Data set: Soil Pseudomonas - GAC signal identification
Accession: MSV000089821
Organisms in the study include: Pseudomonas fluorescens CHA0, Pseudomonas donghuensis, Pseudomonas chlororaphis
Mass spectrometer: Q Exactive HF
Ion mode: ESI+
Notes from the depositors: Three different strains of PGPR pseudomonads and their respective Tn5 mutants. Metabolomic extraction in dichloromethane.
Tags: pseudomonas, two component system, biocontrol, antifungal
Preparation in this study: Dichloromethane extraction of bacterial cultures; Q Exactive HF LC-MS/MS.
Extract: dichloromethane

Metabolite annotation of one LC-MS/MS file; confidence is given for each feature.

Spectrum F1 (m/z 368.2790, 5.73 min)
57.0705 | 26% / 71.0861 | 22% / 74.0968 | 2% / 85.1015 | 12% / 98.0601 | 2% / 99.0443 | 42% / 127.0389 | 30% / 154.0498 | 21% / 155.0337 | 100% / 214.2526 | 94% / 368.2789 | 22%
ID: Composition C21H38NO4+; not identified further.
Peaks:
57.0705 C4H9+
71.0861 C5H11+
85.1015 C6H13+
99.0443 C5H7O2+
127.0389 C6H7O3+
154.0498 C7H8NO3+
155.0337 C7H7O4+
214.2526 C14H32N+ (C7H6O4 lost)
368.2789 C21H38NO4+ (precursor)

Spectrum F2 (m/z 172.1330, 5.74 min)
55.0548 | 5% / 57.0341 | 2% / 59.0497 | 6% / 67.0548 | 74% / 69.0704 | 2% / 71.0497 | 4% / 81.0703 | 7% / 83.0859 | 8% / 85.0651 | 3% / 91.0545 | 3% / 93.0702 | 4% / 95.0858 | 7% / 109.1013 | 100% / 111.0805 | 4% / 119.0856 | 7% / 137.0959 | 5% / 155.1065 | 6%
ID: Composition C9H18NO2+; not identified further.
Peaks:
55.0548 C4H7+ (C5H11NO2 lost)
59.0497 C3H7O+ (C6H11NO lost)
67.0548 C5H7+ (C4H11NO2 lost)
71.0497 C4H7O+ (C5H11NO lost)
81.0703 C6H9+ (C3H9NO2 lost)
83.0859 C6H11+ (C3H7NO2 lost)
95.0858 C7H11+ (C2H7NO2 lost)
109.1013 C8H13+ (CH5NO2 lost)
119.0856 C9H11+ (2 H2O + NH3 lost)
137.0959 C9H13O+ (H2O + NH3 lost)
155.1065 C9H15O2+ (NH3 lost)

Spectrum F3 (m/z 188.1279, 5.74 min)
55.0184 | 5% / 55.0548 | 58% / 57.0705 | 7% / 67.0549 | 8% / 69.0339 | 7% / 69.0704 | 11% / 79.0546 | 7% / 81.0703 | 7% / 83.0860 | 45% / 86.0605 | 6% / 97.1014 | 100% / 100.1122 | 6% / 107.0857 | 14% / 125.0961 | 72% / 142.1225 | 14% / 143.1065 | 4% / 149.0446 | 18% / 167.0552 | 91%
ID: Ion C9H18NO3+, likely [M+H]+ of C9H17NO3; structure open.
Peaks:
55.0184 C3H3O+ (C6H15NO2 lost)
55.0548 C4H7+ (C5H11NO3 lost)
57.0705 C4H9+ (C5H9NO3 lost)
67.0549 C5H7+ (C4H11NO3 lost)
69.0339 C4H5O+ (C5H13NO2 lost)
69.0704 C5H9+ (C4H9NO3 lost)
79.0546 C6H7+ (C3H11NO3 lost)
81.0703 C6H9+ (C3H9NO3 lost)
83.0860 C6H11+ (C3H7NO3 lost)
86.0605 C4H8NO+ (C5H10O2 lost)
97.1014 C7H13+ (C2H5NO3 lost)
100.1122 C6H14N+ (C3H4O3 lost)
107.0857 C8H11+ (CH7NO3 lost)
125.0961 C8H13O+ (CH5NO2 lost)
142.1225 C8H16NO+ (CH2O2 lost)
143.1065 C8H15O2+ (CH3NO lost)

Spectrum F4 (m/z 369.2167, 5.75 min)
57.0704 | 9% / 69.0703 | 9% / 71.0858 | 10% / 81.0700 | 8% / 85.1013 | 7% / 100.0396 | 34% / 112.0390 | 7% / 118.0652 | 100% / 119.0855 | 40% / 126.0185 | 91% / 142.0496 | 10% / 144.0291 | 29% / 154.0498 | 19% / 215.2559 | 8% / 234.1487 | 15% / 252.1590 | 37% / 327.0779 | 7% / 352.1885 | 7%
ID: Ion C22H29N2O3+, likely [M+H]+ of C22H28N2O3; structure open.
Peaks:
57.0704 C4H9+
69.0703 C5H9+
71.0858 C5H11+
81.0700 C6H9+
85.1013 C6H13+
100.0396 C4H6NO2+
112.0390 C5H6NO2+
118.0652 C8H8N+
119.0855 C9H11+
126.0185 C5H4NO3+
142.0496 C6H8NO3+
154.0498 C7H8NO3+
234.1487 C14H20NO2+ (C8H9NO lost)
252.1590 C14H22NO3+ (C8H7N lost)

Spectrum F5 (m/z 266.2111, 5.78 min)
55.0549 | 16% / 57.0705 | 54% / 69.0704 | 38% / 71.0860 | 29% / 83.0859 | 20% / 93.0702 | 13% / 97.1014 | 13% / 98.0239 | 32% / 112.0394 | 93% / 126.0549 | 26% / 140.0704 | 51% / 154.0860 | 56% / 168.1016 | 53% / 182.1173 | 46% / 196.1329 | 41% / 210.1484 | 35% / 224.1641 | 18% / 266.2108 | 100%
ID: Composition C16H28NO2+; not identified further.
Peaks:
55.0549 C4H7+
57.0705 C4H9+
69.0704 C5H9+ (C11H19NO2 lost)
71.0860 C5H11+ (C11H17NO2 lost)
83.0859 C6H11+ (C10H17NO2 lost)
93.0702 C7H9+ (C9H19NO2 lost)
97.1014 C7H13+ (C9H15NO2 lost)
98.0239 C4H4NO2+ (C12H24 lost)
112.0394 C5H6NO2+ (C11H22 lost)
126.0549 C6H8NO2+ (C10H20 lost)
140.0704 C7H10NO2+ (C9H18 lost)
154.0860 C8H12NO2+ (C8H16 lost)
168.1016 C9H14NO2+ (C7H14 lost)
182.1173 C10H16NO2+ (C6H12 lost)
196.1329 C11H18NO2+ (C5H10 lost)
210.1484 C12H20NO2+ (C4H8 lost)
224.1641 C13H22NO2+ (C3H6 lost)
266.2108 C16H28NO2+ (precursor)

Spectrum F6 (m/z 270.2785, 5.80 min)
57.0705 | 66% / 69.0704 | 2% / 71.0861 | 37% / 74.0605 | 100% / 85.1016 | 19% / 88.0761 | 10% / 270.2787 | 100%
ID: Ion C17H36NO+, likely [M+H]+ of C17H35NO; structure open.
Chance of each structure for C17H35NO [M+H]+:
N-methyl-N-tetradecylacetamide, CCCCCCCCCCCCCCN(C)C(C)=O: 0.46
other: 0.54
Peaks:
57.0705 C4H9+
71.0861 C5H11+ (C12H25NO lost)
74.0605 C3H8NO+ (C14H28 lost)
85.1016 C6H13+ (C11H23NO lost)
88.0761 C4H10NO+ (C13H26 lost)
270.2787 C17H36NO+ (precursor)

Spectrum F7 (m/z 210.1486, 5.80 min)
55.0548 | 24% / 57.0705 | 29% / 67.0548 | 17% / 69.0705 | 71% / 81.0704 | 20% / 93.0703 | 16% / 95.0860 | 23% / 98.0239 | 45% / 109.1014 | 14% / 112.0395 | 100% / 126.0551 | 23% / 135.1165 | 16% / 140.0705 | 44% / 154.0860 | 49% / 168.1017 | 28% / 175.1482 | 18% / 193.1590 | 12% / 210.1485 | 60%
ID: Composition C12H20NO2+; not identified further.
Peaks:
55.0548 C4H7+ (C8H13NO2 lost)
57.0705 C4H9+ (C8H11NO2 lost)
67.0548 C5H7+ (C7H13NO2 lost)
69.0705 C5H9+ (C7H11NO2 lost)
81.0704 C6H9+ (C6H11NO2 lost)
93.0703 C7H9+ (C5H11NO2 lost)
95.0860 C7H11+ (C5H9NO2 lost)
98.0239 C4H4NO2+ (C8H16 lost)
109.1014 C8H13+ (C4H7NO2 lost)
112.0395 C5H6NO2+ (C7H14 lost)
126.0551 C6H8NO2+ (C6H12 lost)
135.1165 C10H15+ (C2H5NO2 lost)
140.0705 C7H10NO2+ (C5H10 lost)
154.0860 C8H12NO2+ (C4H8 lost)
168.1017 C9H14NO2+ (C3H6 lost)
210.1485 C12H20NO2+ (precursor)

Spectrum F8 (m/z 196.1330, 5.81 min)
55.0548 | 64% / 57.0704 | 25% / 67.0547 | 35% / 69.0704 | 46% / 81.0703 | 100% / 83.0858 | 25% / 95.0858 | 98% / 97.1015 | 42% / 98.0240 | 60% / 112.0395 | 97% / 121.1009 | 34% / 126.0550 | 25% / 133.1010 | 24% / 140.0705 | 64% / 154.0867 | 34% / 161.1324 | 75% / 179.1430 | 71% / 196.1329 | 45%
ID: Composition C11H18NO2+; not identified further.
Peaks:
55.0548 C4H7+ (C7H11NO2 lost)
57.0704 C4H9+ (C7H9NO2 lost)
67.0547 C5H7+ (C6H11NO2 lost)
69.0704 C5H9+ (C6H9NO2 lost)
81.0703 C6H9+ (C5H9NO2 lost)
83.0858 C6H11+ (C5H7NO2 lost)
95.0858 C7H11+ (C4H7NO2 lost)
97.1015 C7H13+ (C4H5NO2 lost)
98.0240 C4H4NO2+ (C7H14 lost)
112.0395 C5H6NO2+ (C6H12 lost)
121.1009 C9H13+ (C2H5NO2 lost)
126.0550 C6H8NO2+ (C5H10 lost)
133.1010 C10H13+ (CH5NO2 lost)
140.0705 C7H10NO2+ (C4H8 lost)
154.0867 C8H12NO2+ (C3H6 lost)
196.1329 C11H18NO2+ (precursor)

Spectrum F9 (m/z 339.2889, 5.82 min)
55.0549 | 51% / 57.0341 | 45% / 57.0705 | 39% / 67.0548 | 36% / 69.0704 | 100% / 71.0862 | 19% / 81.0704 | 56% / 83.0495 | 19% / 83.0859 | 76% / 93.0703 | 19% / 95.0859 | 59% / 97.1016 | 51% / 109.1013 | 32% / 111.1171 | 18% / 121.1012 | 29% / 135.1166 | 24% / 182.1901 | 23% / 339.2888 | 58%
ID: Composition C21H39O3+; not identified further. Likely class: Glycerolipids.
Peaks:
55.0549 C4H7+
57.0341 C3H5O+
57.0705 C4H9+
67.0548 C5H7+
69.0704 C5H9+
71.0862 C5H11+
81.0704 C6H9+
83.0495 C5H7O+
83.0859 C6H11+
93.0703 C7H9+
95.0859 C7H11+
97.1016 C7H13+
109.1013 C8H13+
111.1171 C8H15+
121.1012 C9H13+
135.1166 C10H15+
339.2888 C21H39O3+ (precursor)

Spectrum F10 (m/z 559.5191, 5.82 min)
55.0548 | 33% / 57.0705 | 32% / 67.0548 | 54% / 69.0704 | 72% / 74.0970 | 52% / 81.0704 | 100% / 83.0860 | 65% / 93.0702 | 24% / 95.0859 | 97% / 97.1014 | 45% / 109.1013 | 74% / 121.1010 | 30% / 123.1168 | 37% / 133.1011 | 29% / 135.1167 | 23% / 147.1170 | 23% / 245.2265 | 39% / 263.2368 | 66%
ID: Composition C36H67N2O2+; not identified further.
Peaks:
55.0548 C4H7+
57.0705 C4H9+
67.0548 C5H7+
69.0704 C5H9+
74.0970 C4H12N+
81.0704 C6H9+
83.0860 C6H11+
93.0702 C7H9+
95.0859 C7H11+
97.1014 C7H13+
109.1013 C8H13+
121.1010 C9H13+
123.1168 C9H15+
133.1011 C10H13+
135.1167 C10H15+
147.1170 C11H15+
245.2265 C18H29+
263.2368 C18H31O+

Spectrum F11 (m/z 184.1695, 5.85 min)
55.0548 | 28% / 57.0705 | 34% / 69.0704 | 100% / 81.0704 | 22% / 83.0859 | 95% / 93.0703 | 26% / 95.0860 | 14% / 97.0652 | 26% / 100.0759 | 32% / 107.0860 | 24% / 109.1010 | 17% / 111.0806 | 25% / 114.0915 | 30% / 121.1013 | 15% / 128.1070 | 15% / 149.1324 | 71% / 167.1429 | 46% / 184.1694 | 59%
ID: Composition C11H22NO+; not identified further.
Chance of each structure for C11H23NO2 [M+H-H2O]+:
3-hydroxyundecanamide, CCCCCCCCC(O)CC(N)=O: 0.23
other: 0.77
Peaks:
55.0548 C4H7+ (C7H15NO lost)
57.0705 C4H9+ (C7H13NO lost)
69.0704 C5H9+ (C6H13NO lost)
81.0704 C6H9+ (C5H13NO lost)
83.0859 C6H11+ (C5H11NO lost)
93.0703 C7H9+ (C4H13NO lost)
95.0860 C7H11+ (C4H11NO lost)
97.0652 C6H9O+ (C5H13N lost)
100.0759 C5H10NO+ (C6H12 lost)
107.0860 C8H11+ (C3H11NO lost)
109.1010 C8H13+ (C3H9NO lost)
111.0806 C7H11O+ (C4H11N lost)
114.0915 C6H12NO+ (C5H10 lost)
121.1013 C9H13+ (C2H9NO lost)
128.1070 C7H14NO+ (C4H8 lost)
149.1324 C11H17+ (H2O + NH3 lost)
167.1429 C11H19O+ (NH3 lost)
184.1694 C11H22NO+ (precursor)

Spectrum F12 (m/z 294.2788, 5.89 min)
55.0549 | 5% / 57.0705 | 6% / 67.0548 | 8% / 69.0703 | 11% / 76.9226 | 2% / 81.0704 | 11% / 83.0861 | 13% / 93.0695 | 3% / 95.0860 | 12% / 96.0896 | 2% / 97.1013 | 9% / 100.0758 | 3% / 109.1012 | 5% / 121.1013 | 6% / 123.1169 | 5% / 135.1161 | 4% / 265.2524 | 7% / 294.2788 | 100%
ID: Composition C19H36NO+; not identified further.
Peaks:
55.0549 C4H7+
57.0705 C4H9+
67.0548 C5H7+
69.0703 C5H9+
81.0704 C6H9+
83.0861 C6H11+
93.0695 C7H9+
95.0860 C7H11+ (C12H25NO lost)
97.1013 C7H13+ (C12H23NO lost)
100.0758 C5H10NO+ (C14H26 lost)
109.1012 C8H13+ (C11H23NO lost)
121.1013 C9H13+ (C10H23NO lost)
123.1169 C9H15+ (C10H21NO lost)
135.1161 C10H15+ (C9H21NO lost)
265.2524 C18H33O+ (CH3N lost)
294.2788 C19H36NO+ (precursor)
